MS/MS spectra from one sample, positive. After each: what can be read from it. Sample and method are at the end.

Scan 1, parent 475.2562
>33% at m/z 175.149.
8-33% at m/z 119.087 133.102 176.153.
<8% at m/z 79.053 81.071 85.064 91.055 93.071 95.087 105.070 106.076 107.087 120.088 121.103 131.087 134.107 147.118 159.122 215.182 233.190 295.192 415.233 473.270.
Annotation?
Best formula C23H38O10 as [M+H]+; not identified further. Elutes at 3.7 min.
Peak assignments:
  175.149 C13H19+
  147.118 C11H15+
  133.102 C10H13+
  119.087 C9H11+
  107.087 C8H11+
  105.070 C8H9+
  91.055 C7H7+

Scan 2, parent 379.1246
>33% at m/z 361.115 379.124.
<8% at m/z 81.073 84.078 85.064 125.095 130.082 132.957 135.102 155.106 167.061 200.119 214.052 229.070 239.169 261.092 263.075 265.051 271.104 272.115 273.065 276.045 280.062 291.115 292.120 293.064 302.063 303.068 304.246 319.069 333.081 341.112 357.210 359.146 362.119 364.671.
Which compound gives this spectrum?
Best structure, with high confidence: mefloquine, OC(c1cc(C(F)(F)F)nc2c(C(F)(F)F)cccc12)C1CCCCN1 (C17H16F6N2O, [M+H]+). Likely class: Quinolines and derivatives. Elutes at 3.6 min.
Peak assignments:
  379.124 C17H17F6N2O+ (precursor)
  361.115 C17H15F6N2+
  341.112 C14H15F6N2O+
  319.069 C14H9F6N2+
  302.063 C14H9F5NO+
  291.115 C13H15F4N2O+
  276.045 C12H7F5NO+
  273.065 C12H9F4N2O+
  85.064 C5H9O+
Structure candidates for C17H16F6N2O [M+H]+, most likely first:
  mefloquine, OC(c1cc(C(F)(F)F)nc2c(C(F)(F)F)cccc12)C1CCCCN1 1.00
  not listed 0.00

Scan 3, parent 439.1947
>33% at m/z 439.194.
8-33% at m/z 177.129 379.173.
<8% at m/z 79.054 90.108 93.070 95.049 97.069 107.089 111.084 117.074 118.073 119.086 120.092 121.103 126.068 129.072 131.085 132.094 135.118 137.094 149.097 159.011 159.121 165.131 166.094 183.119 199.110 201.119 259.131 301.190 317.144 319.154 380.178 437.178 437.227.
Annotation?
Ion C20H32NaO9+, likely [M+Na]+ of C20H32O9; structure open. Likely class: Carboxylic acids and derivatives. Elutes at 3.1 min.
Peak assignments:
  439.194 C20H32NaO9+ (precursor)
  379.173 C18H28NaO7+
  259.131 C14H20NaO3+
  199.110 C12H16NaO+
  183.119 C14H15+
  177.129 C12H17O+
  149.097 C10H13O+
  137.094 C7H14NaO+
  135.118 C10H15+
  121.103 C9H13+
  119.086 C9H11+
  95.049 C6H7O+
  93.070 C7H9+
  79.054 C6H7+
Structure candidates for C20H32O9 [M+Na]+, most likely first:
  CCCCC(OC(C)=O)C(OC(C)=O)C(OC(C)=O)C(CCCC=O)OC(C)=O 0.08
  CC(=O)OC(C)CC(CC(CC1CC(OC(C)=O)CCO1)OC(C)=O)OC(C)=O 0.07
  not listed 0.85

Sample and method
Source: Homo sapiens
Mass spectrometer: maXis
Preparation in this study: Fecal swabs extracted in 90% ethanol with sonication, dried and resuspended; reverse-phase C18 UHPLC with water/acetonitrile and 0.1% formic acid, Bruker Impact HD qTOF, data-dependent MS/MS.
Material: feces (swab extract)
Extract: 90% ethanol
Dataset: AMG 500 09202016
